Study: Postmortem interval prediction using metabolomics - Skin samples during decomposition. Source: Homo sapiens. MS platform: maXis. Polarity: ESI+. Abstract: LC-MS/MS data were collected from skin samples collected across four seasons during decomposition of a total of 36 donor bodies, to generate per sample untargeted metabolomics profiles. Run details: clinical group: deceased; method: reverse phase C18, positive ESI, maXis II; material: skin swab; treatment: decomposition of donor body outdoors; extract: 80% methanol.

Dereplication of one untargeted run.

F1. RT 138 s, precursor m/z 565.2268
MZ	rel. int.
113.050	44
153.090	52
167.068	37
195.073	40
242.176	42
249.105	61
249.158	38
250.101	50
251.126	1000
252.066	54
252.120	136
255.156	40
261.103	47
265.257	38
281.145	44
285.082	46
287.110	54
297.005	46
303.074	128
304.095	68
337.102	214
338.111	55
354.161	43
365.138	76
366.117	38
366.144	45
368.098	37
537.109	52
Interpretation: Formula only (level 4): C32H31F3N2O4, [M+H]+.
Peak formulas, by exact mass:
113.050 = C5H6FN2+
242.176 = C13H24NO3+

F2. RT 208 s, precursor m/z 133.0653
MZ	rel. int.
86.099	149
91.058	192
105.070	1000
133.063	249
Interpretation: Ion formula C9H9O+; adduct and structure open.
Peak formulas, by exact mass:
105.070 = C8H9+ (loss of CO)
133.063 = C9H9O+ (precursor)

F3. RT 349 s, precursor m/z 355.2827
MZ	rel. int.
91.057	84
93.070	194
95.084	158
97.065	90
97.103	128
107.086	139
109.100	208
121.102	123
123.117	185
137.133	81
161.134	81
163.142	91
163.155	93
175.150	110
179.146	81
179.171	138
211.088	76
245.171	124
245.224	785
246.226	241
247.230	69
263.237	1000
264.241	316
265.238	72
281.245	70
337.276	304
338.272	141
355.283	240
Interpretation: Ion formula C21H39O4+; adduct and structure open.
Peak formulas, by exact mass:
93.070 = C7H9+
95.084 = C7H11+
97.065 = C6H9O+
97.103 = C7H13+
107.086 = C8H11+
109.100 = C8H13+
121.102 = C9H13+
123.117 = C9H15+
137.133 = C10H17+
161.134 = C12H17+ (loss of C9H22O4)
175.150 = C13H19+ (loss of C8H20O4)
263.237 = C18H31O+ (loss of C3H8O3)
281.245 = C18H33O2+ (loss of C3H6O2)
337.276 = C21H37O3+ (loss of H2O)
355.283 = C21H39O4+ (precursor)

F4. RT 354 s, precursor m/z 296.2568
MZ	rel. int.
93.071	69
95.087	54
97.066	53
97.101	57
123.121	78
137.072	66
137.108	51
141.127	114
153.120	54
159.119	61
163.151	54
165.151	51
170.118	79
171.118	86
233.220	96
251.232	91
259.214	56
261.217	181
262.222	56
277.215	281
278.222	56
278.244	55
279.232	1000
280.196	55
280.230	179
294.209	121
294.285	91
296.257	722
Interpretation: Ion formula C18H34NO2+; adduct and structure open.
Peak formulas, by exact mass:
93.071 = C7H9+
95.087 = C7H11+
97.066 = C6H9O+ (loss of C12H25NO)
97.101 = C7H13+ (loss of C11H21NO2)
141.127 = C9H17O+ (loss of C9H17NO)
170.118 = C9H16NO2+ (loss of C9H18)
279.232 = C18H31O2+ (loss of NH3)
280.230 = C17H30NO2+ (loss of CH4)
296.257 = C18H34NO2+ (precursor)

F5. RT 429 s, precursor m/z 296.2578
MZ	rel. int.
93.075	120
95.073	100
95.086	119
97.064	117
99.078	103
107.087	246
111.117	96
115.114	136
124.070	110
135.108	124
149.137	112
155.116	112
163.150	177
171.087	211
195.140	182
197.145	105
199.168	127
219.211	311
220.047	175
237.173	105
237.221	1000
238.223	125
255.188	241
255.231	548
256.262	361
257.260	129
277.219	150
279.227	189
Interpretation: Ion formula C18H34NO2+; adduct and structure open.
Peak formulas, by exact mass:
95.086 = C7H11+
97.064 = C6H9O+ (loss of C12H25NO)
107.087 = C8H11+ (loss of C10H23NO2)
111.117 = C8H15+ (loss of C10H19NO2)
163.150 = C12H19+ (loss of C6H15NO2)
199.168 = C12H23O2+ (loss of C6H11N)
219.211 = C16H27+ (loss of C2H7NO2)
237.221 = C16H29O+ (loss of C2H5NO)
255.231 = C16H31O2+ (loss of C2H3N)
